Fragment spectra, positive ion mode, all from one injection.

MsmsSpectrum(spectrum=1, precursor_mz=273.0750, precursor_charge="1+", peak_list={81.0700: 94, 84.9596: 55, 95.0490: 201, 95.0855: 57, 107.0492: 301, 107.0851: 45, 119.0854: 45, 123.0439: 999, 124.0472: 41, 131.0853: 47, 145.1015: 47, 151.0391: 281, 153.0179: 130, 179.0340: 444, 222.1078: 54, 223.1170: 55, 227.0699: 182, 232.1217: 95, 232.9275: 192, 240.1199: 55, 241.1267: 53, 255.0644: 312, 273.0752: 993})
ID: Likely formula C15H12O5 ([M+H]+, ion C15H13O5+). Class: Isoflavonoids. Confidence 0.95. tR 3.5 min.
Candidates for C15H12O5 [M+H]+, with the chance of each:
  0.52 BIDD:ER0071, O=C1c2c(O)cc(O)cc2OCC1c1ccc(O)cc1
  0.18 6-Hydroxydihydrodaidzein, O=C1c2cc(O)c(O)cc2OCC1c1ccc(O)cc1
  0.05 8-Hydroxydihydrodaidzein, O=C1c2ccc(O)c(O)c2OCC1c1ccc(O)cc1
  0.04 7,8-dihydroxy-3-(4-hydroxyphenyl)-3,4-dihydrochromen-2-one, O=C1Oc2c(ccc(O)c2O)CC1c1ccc(O)cc1
  0.21 not listed
Assigned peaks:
  m/z 95.0490 C6H7O+
  m/z 107.0492 C7H7O+
  m/z 123.0439 C7H7O2+
  m/z 151.0391 C8H7O3+
  m/z 153.0179 C7H5O4+
  m/z 179.0340 C9H7O4+
  m/z 227.0699 C14H11O3+
  m/z 255.0644 C15H11O4+
  m/z 273.0752 precursor

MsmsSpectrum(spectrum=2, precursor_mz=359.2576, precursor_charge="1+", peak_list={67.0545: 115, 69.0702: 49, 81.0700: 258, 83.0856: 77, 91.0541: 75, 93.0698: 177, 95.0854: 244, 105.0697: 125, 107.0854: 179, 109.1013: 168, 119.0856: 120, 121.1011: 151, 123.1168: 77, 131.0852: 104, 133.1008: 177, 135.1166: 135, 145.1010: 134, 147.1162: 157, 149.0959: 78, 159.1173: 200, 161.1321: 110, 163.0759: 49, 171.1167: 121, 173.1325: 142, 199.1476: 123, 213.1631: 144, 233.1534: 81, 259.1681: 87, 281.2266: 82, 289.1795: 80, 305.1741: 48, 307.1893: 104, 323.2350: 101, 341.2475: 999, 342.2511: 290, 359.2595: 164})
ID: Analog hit: Deoxycholic acid | CC(CCC(=O)O)C1CCC2C3CCC4CC(O)CCC4(C)C3CC(O)C12C | [M+H-H2O]+ | delta -16.0313 | -CH4. 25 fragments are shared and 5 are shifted. Ion formula C23H35O3+. Treat the relationship as a lead only. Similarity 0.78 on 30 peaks. tR 3.5 min.
Assigned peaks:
  m/z 67.0545 C5H7+
  m/z 69.0702 C5H9+
  m/z 81.0700 C6H9+
  m/z 83.0856 C6H11+
  m/z 91.0541 C7H7+
  m/z 93.0698 C7H9+
  m/z 95.0854 C7H11+
  m/z 105.0697 C8H9+
  m/z 107.0854 C8H11+
  m/z 109.1013 C8H13+
  m/z 119.0856 C9H11+
  m/z 121.1011 C9H13+
  m/z 123.1168 C9H15+
  m/z 131.0852 C10H11+
  m/z 133.1008 C10H13+
  m/z 135.1166 C10H15+
  m/z 145.1010 C11H13+
  m/z 147.1162 C11H15+
  m/z 159.1173 C12H15+
  m/z 161.1321 C12H17+
  m/z 171.1167 C13H15+
  m/z 173.1325 C13H17+
  m/z 199.1476 C15H19+
  m/z 259.1681 C17H23O2+
  m/z 323.2350 C23H31O+
  m/z 341.2475 C23H33O2+
  m/z 359.2595 precursor

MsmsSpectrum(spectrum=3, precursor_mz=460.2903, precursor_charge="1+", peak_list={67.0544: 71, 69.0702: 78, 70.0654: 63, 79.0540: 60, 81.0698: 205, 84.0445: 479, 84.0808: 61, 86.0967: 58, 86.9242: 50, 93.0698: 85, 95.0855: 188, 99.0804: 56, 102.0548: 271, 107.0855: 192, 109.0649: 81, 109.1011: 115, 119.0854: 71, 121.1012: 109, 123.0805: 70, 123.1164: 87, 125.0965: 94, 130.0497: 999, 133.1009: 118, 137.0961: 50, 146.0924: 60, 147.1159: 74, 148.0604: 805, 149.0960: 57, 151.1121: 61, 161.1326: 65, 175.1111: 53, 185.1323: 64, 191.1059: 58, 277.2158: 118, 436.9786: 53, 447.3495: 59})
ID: Likely formula C23H41NO8 ([M+H]+, ion C23H42NO8+). Class: Carboxylic acids and derivatives. Confidence 0.92. tR 3.5 min.
Assigned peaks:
  m/z 67.0544 C5H7+
  m/z 69.0702 C5H9+
  m/z 70.0654 C4H8N+
  m/z 79.0540 C6H7+
  m/z 81.0698 C6H9+
  m/z 84.0445 C4H6NO+
  m/z 84.0808 C5H10N+
  m/z 86.0967 C5H12N+
  m/z 93.0698 C7H9+
  m/z 95.0855 C7H11+
  m/z 99.0804 C6H11O+
  m/z 102.0548 C4H8NO2+
  m/z 107.0855 C8H11+
  m/z 109.0649 C7H9O+
  m/z 109.1011 C8H13+
  m/z 119.0854 C9H11+
  m/z 121.1012 C9H13+
  m/z 123.0805 C8H11O+
  m/z 123.1164 C9H15+
  m/z 125.0965 C8H13O+
  m/z 130.0497 C5H8NO3+
  m/z 133.1009 C10H13+
  m/z 137.0961 C9H13O+
  m/z 147.1159 C11H15+
  m/z 148.0604 C5H10NO4+
  m/z 149.0960 C10H13O+
  m/z 151.1121 C10H15O+
  m/z 161.1326 C12H17+
  m/z 175.1111 C12H15O+
  m/z 185.1323 C14H17+
  m/z 191.1059 C12H15O2+
  m/z 277.2158 C18H29O2+

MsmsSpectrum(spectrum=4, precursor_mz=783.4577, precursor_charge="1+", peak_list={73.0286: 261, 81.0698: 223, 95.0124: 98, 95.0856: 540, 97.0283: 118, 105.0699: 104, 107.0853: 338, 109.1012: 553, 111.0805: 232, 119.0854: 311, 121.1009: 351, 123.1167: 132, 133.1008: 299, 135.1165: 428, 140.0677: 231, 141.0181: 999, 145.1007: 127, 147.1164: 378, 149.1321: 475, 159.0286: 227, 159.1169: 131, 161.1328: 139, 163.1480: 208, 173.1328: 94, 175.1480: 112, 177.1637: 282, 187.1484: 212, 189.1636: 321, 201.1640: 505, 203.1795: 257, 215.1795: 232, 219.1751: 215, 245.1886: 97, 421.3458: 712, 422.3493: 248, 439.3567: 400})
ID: Likely formula C41H66O14 ([M+H]+, ion C41H67O14+). Class: Prenol lipids. Confidence 0.99. tR 3.5 min.
Assigned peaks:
  m/z 73.0286 C3H5O2+
  m/z 81.0698 C6H9+
  m/z 95.0124 C5H3O2+
  m/z 95.0856 C7H11+
  m/z 97.0283 C5H5O2+
  m/z 105.0699 C8H9+
  m/z 107.0853 C8H11+
  m/z 109.1012 C8H13+
  m/z 111.0805 C7H11O+
  m/z 119.0854 C9H11+
  m/z 121.1009 C9H13+
  m/z 123.1167 C9H15+
  m/z 133.1008 C10H13+
  m/z 135.1165 C10H15+
  m/z 141.0181 C6H5O4+
  m/z 145.1007 C11H13+
  m/z 147.1164 C11H15+
  m/z 149.1321 C11H17+
  m/z 159.0286 C6H7O5+
  m/z 159.1169 C12H15+
  m/z 161.1328 C12H17+
  m/z 163.1480 C12H19+
  m/z 173.1328 C13H17+
  m/z 175.1480 C13H19+
  m/z 177.1637 C13H21+
  m/z 187.1484 C14H19+
  m/z 189.1636 C14H21+
  m/z 201.1640 C15H21+
  m/z 203.1795 C15H23+
  m/z 215.1795 C16H23+
  m/z 219.1751 C15H23O+
  m/z 245.1886 C17H25O+
  m/z 421.3458 C30H45O+
  m/z 439.3567 C30H47O2+

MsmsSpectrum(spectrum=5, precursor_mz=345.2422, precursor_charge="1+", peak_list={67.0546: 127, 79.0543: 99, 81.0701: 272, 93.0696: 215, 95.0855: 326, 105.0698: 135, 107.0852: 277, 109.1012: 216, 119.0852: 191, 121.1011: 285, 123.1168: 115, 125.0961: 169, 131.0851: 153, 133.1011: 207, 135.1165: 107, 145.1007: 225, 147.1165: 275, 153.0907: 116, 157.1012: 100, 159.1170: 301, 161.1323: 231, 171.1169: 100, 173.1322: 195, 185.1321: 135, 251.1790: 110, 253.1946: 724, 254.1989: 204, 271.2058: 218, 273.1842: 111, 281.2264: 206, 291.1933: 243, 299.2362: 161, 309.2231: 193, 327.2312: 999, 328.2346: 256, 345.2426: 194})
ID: Level 3: related to the [M+H-H2O]+ ion of Deoxycholic acid, CC(CCC(=O)O)C1CCC2C3CCC4CC(O)CCC4(C)C3CC(O)C12C, with -C2H6 (-30.0470 Da). 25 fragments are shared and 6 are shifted. Ion formula C22H33O3+. Treat the relationship as a lead only. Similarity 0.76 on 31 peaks. tR 3.5 min.
Assigned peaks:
  m/z 67.0546 C5H7+
  m/z 79.0543 C6H7+
  m/z 81.0701 C6H9+
  m/z 93.0696 C7H9+
  m/z 95.0855 C7H11+
  m/z 105.0698 C8H9+
  m/z 107.0852 C8H11+
  m/z 109.1012 C8H13+
  m/z 119.0852 C9H11+
  m/z 121.1011 C9H13+
  m/z 123.1168 C9H15+
  m/z 131.0851 C10H11+
  m/z 133.1011 C10H13+
  m/z 135.1165 C10H15+
  m/z 145.1007 C11H13+
  m/z 147.1165 C11H15+
  m/z 157.1012 C12H13+
  m/z 159.1170 C12H15+
  m/z 161.1323 C12H17+
  m/z 171.1169 C13H15+
  m/z 173.1322 C13H17+
  m/z 185.1321 C14H17+
  m/z 281.2264 C21H29+
  m/z 309.2231 C22H29O+
  m/z 327.2312 C22H31O2+
  m/z 345.2426 precursor

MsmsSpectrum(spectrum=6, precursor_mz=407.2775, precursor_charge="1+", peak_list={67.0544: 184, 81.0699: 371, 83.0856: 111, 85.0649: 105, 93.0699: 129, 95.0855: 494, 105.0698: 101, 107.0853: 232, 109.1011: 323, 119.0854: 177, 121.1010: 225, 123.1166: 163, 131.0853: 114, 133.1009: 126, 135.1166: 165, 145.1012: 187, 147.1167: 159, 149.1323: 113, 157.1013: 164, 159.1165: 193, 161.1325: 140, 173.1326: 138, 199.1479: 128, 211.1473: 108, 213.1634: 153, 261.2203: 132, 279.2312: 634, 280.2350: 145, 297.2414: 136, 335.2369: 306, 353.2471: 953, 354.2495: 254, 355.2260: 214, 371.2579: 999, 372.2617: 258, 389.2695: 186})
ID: Likely formula C24H38O5 ([M+H]+, ion C24H39O5+). Class: Steroids and steroid derivatives. Confidence 0.92. tR 3.7 min.
Assigned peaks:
  m/z 67.0544 C5H7+
  m/z 81.0699 C6H9+
  m/z 83.0856 C6H11+
  m/z 85.0649 C5H9O+
  m/z 93.0699 C7H9+
  m/z 95.0855 C7H11+
  m/z 105.0698 C8H9+
  m/z 107.0853 C8H11+
  m/z 109.1011 C8H13+
  m/z 119.0854 C9H11+
  m/z 121.1010 C9H13+
  m/z 123.1166 C9H15+
  m/z 131.0853 C10H11+
  m/z 133.1009 C10H13+
  m/z 135.1166 C10H15+
  m/z 145.1012 C11H13+
  m/z 147.1167 C11H15+
  m/z 149.1323 C11H17+
  m/z 157.1013 C12H13+
  m/z 159.1165 C12H15+
  m/z 161.1325 C12H17+
  m/z 173.1326 C13H17+
  m/z 199.1479 C15H19+
  m/z 211.1473 C16H19+
  m/z 213.1634 C16H21+
  m/z 261.2203 C18H29O+
  m/z 279.2312 C18H31O2+
  m/z 297.2414 C18H33O3+
  m/z 335.2369 C24H31O+
  m/z 353.2471 C24H33O2+
  m/z 355.2260 C23H31O3+
  m/z 371.2579 C24H35O3+
  m/z 389.2695 C24H37O4+

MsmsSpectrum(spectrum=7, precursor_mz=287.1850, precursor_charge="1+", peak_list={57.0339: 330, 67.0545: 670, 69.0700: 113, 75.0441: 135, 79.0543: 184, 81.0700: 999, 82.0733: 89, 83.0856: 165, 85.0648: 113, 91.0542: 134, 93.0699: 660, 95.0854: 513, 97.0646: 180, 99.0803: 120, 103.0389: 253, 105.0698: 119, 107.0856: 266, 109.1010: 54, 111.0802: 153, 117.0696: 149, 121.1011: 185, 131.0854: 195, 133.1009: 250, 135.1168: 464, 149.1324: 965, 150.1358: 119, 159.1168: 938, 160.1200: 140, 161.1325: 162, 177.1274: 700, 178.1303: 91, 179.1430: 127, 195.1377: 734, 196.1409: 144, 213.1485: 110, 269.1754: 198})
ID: The ion is C15H27O5+. Confidence 0.97. tR 3.7 min.
Assigned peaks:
  m/z 57.0339 C3H5O+
  m/z 67.0545 C5H7+
  m/z 69.0700 C5H9+
  m/z 75.0441 C3H7O2+
  m/z 79.0543 C6H7+
  m/z 81.0700 C6H9+
  m/z 83.0856 C6H11+
  m/z 85.0648 C5H9O+
  m/z 91.0542 C7H7+
  m/z 93.0699 C7H9+
  m/z 95.0854 C7H11+
  m/z 97.0646 C6H9O+
  m/z 99.0803 C6H11O+
  m/z 103.0389 C4H7O3+
  m/z 105.0698 C8H9+
  m/z 107.0856 C8H11+
  m/z 109.1010 C8H13+
  m/z 111.0802 C7H11O+
  m/z 117.0696 C9H9+
  m/z 121.1011 C9H13+
  m/z 131.0854 C10H11+
  m/z 133.1009 C10H13+
  m/z 135.1168 C10H15+
  m/z 149.1324 C11H17+
  m/z 159.1168 C12H15+
  m/z 161.1325 C12H17+
  m/z 177.1274 C12H17O+
  m/z 179.1430 C12H19O+
  m/z 195.1377 C12H19O2+
  m/z 213.1485 C12H21O3+
  m/z 269.1754 C15H25O4+

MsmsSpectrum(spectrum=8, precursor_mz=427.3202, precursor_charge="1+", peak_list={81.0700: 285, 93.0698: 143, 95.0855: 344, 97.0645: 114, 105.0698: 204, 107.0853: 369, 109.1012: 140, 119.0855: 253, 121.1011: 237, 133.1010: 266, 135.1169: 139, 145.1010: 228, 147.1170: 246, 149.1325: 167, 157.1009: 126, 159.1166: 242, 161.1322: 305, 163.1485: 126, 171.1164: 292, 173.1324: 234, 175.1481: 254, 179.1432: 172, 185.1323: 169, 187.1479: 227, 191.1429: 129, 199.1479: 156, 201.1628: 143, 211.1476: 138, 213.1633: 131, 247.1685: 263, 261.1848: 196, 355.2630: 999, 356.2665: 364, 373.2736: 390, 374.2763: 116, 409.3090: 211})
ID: The ion is C28H43O3+. Confidence 0.99. tR 4.1 min.
Assigned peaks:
  m/z 81.0700 C6H9+
  m/z 93.0698 C7H9+
  m/z 95.0855 C7H11+
  m/z 97.0645 C6H9O+
  m/z 105.0698 C8H9+
  m/z 107.0853 C8H11+
  m/z 109.1012 C8H13+
  m/z 119.0855 C9H11+
  m/z 121.1011 C9H13+
  m/z 133.1010 C10H13+
  m/z 135.1169 C10H15+
  m/z 145.1010 C11H13+
  m/z 147.1170 C11H15+
  m/z 149.1325 C11H17+
  m/z 157.1009 C12H13+
  m/z 159.1166 C12H15+
  m/z 161.1322 C12H17+
  m/z 163.1485 C12H19+
  m/z 171.1164 C13H15+
  m/z 173.1324 C13H17+
  m/z 175.1481 C13H19+
  m/z 179.1432 C12H19O+
  m/z 185.1323 C14H17+
  m/z 187.1479 C14H19+
  m/z 191.1429 C13H19O+
  m/z 199.1479 C15H19+
  m/z 201.1628 C15H21+
  m/z 211.1476 C16H19+
  m/z 213.1633 C16H21+
  m/z 247.1685 C16H23O2+
  m/z 261.1848 C17H25O2+
  m/z 355.2630 C24H35O2+
  m/z 373.2736 C24H37O3+
  m/z 409.3090 C28H41O2+

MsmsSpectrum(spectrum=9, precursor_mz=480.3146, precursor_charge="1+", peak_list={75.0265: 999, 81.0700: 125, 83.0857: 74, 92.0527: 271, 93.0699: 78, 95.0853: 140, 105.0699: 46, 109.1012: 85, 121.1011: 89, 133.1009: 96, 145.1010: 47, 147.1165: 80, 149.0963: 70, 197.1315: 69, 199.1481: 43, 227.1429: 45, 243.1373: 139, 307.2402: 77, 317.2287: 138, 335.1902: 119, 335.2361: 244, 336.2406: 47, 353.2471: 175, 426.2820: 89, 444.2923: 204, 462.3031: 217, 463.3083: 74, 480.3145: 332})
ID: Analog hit: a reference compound | CSCCNC1CCC2(C)C(C1)CC(O)C1C2CC(O)C2(C)C(C(C)CCC(=O)O)CCC12 | [M+H]+ | delta -2.0157 | -H2. (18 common, 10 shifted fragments) Formula C27H45NO4S, [M+H]+. The scaffold is a hypothesis. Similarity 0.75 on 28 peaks. tR 4.2 min.
Assigned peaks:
  m/z 75.0265 C3H7S+
  m/z 81.0700 C6H9+
  m/z 92.0527 C3H10NS+
  m/z 93.0699 C7H9+
  m/z 95.0853 C7H11+
  m/z 105.0699 C8H9+
  m/z 109.1012 C8H13+
  m/z 121.1011 C9H13+
  m/z 133.1009 C10H13+
  m/z 145.1010 C11H13+
  m/z 147.1165 C11H15+
  m/z 197.1315 C15H17+
  m/z 199.1481 C15H19+
  m/z 227.1429 C16H19O+
  m/z 243.1373 C16H19O2+
  m/z 317.2287 C21H33S+
  m/z 335.2361 C24H31O+
  m/z 353.2471 C24H33O2+
  m/z 444.2923 C27H42NO2S+
  m/z 462.3031 C27H44NO3S+
  m/z 480.3145 precursor

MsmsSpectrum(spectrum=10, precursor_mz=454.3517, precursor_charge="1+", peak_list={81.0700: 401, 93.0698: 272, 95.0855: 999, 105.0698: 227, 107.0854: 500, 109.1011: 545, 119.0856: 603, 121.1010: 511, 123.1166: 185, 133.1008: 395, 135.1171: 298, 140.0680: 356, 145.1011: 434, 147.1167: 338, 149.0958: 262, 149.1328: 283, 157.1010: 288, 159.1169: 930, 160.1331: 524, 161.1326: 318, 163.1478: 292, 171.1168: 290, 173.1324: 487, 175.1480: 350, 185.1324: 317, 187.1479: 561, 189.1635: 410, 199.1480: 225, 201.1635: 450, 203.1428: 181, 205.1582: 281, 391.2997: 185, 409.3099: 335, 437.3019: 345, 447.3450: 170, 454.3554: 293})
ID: Ion formula probably C26H48NO5+. Confidence 0.88. tR 4.3 min.
Assigned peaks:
  m/z 81.0700 C6H9+
  m/z 93.0698 C7H9+
  m/z 95.0855 C7H11+
  m/z 105.0698 C8H9+
  m/z 107.0854 C8H11+
  m/z 109.1011 C8H13+
  m/z 119.0856 C9H11+
  m/z 121.1010 C9H13+
  m/z 123.1166 C9H15+
  m/z 133.1008 C10H13+
  m/z 135.1171 C10H15+
  m/z 145.1011 C11H13+
  m/z 147.1167 C11H15+
  m/z 149.0958 C10H13O+
  m/z 149.1328 C11H17+
  m/z 157.1010 C12H13+
  m/z 159.1169 C12H15+
  m/z 160.1331 C8H18NO2+
  m/z 161.1326 C12H17+
  m/z 163.1478 C12H19+
  m/z 171.1168 C13H15+
  m/z 173.1324 C13H17+
  m/z 175.1480 C13H19+
  m/z 185.1324 C14H17+
  m/z 187.1479 C14H19+
  m/z 189.1635 C14H21+
  m/z 199.1480 C15H19+
  m/z 201.1635 C15H21+
  m/z 203.1428 C14H19O+
  m/z 205.1582 C14H21O+
  m/z 454.3554 precursor

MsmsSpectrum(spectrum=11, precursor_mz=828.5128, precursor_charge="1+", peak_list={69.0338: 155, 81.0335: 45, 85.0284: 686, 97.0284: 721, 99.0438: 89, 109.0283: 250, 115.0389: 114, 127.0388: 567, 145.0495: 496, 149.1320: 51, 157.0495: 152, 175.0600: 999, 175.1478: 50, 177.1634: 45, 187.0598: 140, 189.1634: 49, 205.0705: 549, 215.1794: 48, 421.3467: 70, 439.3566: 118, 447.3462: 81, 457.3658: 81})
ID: Likely formula C43H70O14 ([M+NH4]+, ion C43H74NO14+). Confidence 0.92. tR 4.4 min.
Assigned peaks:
  m/z 69.0338 C4H5O+
  m/z 81.0335 C5H5O+
  m/z 85.0284 C4H5O2+
  m/z 97.0284 C5H5O2+
  m/z 99.0438 C5H7O2+
  m/z 109.0283 C6H5O2+
  m/z 115.0389 C5H7O3+
  m/z 127.0388 C6H7O3+
  m/z 145.0495 C6H9O4+
  m/z 149.1320 C11H17+
  m/z 157.0495 C7H9O4+
  m/z 175.0600 C7H11O5+
  m/z 175.1478 C13H19+
  m/z 177.1634 C13H21+
  m/z 187.0598 C8H11O5+
  m/z 189.1634 C14H21+
  m/z 205.0705 C8H13O6+
  m/z 215.1794 C16H23+
  m/z 421.3467 C30H45O+
  m/z 439.3566 C30H47O2+
  m/z 447.3462 C28H47O4+
  m/z 457.3658 C30H49O3+

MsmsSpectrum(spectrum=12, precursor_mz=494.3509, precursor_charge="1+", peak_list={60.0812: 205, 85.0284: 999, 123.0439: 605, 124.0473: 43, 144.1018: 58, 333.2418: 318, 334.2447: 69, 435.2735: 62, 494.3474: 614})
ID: Likely formula C28H47NO6 ([M+H]+, ion C28H48NO6+). Class: Fatty Acyls. Confidence 0.98. tR 4.6 min.
Candidates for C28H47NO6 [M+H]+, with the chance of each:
  0.20 C[N+](C)(C)CC(CC(=O)[O-])OC(=O)CCCCCCCCCCCCCCc1cc(O)cc(O)c1 (in silico)
  0.80 not listed
Assigned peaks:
  m/z 60.0812 C3H10N+
  m/z 85.0284 C4H5O2+
  m/z 123.0439 C7H7O2+
  m/z 144.1018 C7H14NO2+
  m/z 333.2418 C21H33O3+
  m/z 435.2735 C25H39O6+
  m/z 494.3474 precursor

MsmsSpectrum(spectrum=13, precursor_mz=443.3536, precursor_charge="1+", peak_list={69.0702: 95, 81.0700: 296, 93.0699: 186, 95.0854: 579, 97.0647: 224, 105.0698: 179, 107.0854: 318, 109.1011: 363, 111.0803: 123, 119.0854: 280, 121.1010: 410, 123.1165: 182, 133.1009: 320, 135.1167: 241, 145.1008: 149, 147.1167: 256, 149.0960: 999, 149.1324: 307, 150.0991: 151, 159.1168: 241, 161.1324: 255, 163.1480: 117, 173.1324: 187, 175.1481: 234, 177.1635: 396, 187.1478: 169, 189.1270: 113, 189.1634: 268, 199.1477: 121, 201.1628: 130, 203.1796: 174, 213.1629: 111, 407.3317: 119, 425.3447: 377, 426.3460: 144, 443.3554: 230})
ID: The ion is C29H47O3+. Confidence 1.00. tR 4.9 min.
Assigned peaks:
  m/z 69.0702 C5H9+
  m/z 81.0700 C6H9+
  m/z 93.0699 C7H9+
  m/z 95.0854 C7H11+
  m/z 97.0647 C6H9O+
  m/z 105.0698 C8H9+
  m/z 107.0854 C8H11+
  m/z 109.1011 C8H13+
  m/z 111.0803 C7H11O+
  m/z 119.0854 C9H11+
  m/z 121.1010 C9H13+
  m/z 123.1165 C9H15+
  m/z 133.1009 C10H13+
  m/z 135.1167 C10H15+
  m/z 145.1008 C11H13+
  m/z 147.1167 C11H15+
  m/z 149.0960 C10H13O+
  m/z 149.1324 C11H17+
  m/z 159.1168 C12H15+
  m/z 161.1324 C12H17+
  m/z 163.1480 C12H19+
  m/z 173.1324 C13H17+
  m/z 175.1481 C13H19+
  m/z 177.1635 C13H21+
  m/z 187.1478 C14H19+
  m/z 189.1270 C13H17O+
  m/z 189.1634 C14H21+
  m/z 199.1477 C15H19+
  m/z 201.1628 C15H21+
  m/z 203.1796 C15H23+
  m/z 213.1629 C16H21+
  m/z 407.3317 C29H43O+
  m/z 443.3554 precursor

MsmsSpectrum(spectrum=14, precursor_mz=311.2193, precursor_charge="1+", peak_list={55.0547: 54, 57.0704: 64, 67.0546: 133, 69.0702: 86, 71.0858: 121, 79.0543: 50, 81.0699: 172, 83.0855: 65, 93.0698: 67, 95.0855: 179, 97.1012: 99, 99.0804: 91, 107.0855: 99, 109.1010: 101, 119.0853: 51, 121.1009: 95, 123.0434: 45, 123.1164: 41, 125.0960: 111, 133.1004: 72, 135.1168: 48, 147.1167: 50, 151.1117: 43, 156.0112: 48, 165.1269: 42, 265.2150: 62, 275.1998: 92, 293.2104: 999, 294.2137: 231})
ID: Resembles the [M+H-H2O]+ spectrum of FA 18:1;O2 (m/z 297.2424); the precursor differs by +O -H2. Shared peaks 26, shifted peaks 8. Ion formula C18H31O4+. Likely change: CH2 oxidized to a carbonyl. The scaffold is a hypothesis. tR 5.1 min.
Assigned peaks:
  m/z 55.0547 C4H7+
  m/z 57.0704 C4H9+
  m/z 67.0546 C5H7+
  m/z 69.0702 C5H9+
  m/z 71.0858 C5H11+
  m/z 79.0543 C6H7+
  m/z 81.0699 C6H9+
  m/z 83.0855 C6H11+
  m/z 93.0698 C7H9+
  m/z 95.0855 C7H11+
  m/z 97.1012 C7H13+
  m/z 99.0804 C6H11O+
  m/z 107.0855 C8H11+
  m/z 109.1010 C8H13+
  m/z 119.0853 C9H11+
  m/z 121.1009 C9H13+
  m/z 123.1164 C9H15+
  m/z 133.1004 C10H13+
  m/z 135.1168 C10H15+
  m/z 147.1167 C11H15+
  m/z 151.1117 C10H15O+
  m/z 165.1269 C11H17O+
  m/z 275.1998 C18H27O2+
  m/z 293.2104 C18H29O3+

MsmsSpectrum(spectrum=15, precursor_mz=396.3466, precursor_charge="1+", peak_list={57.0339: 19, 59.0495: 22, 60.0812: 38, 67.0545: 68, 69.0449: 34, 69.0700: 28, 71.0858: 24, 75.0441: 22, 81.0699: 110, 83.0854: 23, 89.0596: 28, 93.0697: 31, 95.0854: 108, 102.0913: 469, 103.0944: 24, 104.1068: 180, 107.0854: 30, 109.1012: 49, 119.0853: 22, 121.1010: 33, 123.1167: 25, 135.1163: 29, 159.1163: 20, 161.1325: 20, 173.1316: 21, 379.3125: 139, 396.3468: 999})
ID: The ion is C24H46NO3+. Confidence 0.97. tR 5.1 min.
Assigned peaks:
  m/z 57.0339 C3H5O+
  m/z 59.0495 C3H7O+
  m/z 60.0812 C3H10N+
  m/z 67.0545 C5H7+
  m/z 69.0700 C5H9+
  m/z 71.0858 C5H11+
  m/z 75.0441 C3H7O2+
  m/z 81.0699 C6H9+
  m/z 83.0854 C6H11+
  m/z 93.0697 C7H9+
  m/z 95.0854 C7H11+
  m/z 102.0913 C5H12NO+
  m/z 104.1068 C5H14NO+
  m/z 107.0854 C8H11+
  m/z 109.1012 C8H13+
  m/z 119.0853 C9H11+
  m/z 121.1010 C9H13+
  m/z 123.1167 C9H15+
  m/z 135.1163 C10H15+
  m/z 159.1163 C12H15+
  m/z 161.1325 C12H17+
  m/z 173.1316 C13H17+
  m/z 396.3468 precursor

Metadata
Organism: Mus musculus
Instrument: Q Exactive
Preparation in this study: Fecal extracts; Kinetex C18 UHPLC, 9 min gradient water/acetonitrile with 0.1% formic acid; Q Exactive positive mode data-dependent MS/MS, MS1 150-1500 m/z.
Strain: C57BL/6N
Method: C18 UHPLC, Q Exactive, positive mode
Material: feces
Title: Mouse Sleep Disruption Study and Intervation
Keywords: Sleep Disruption
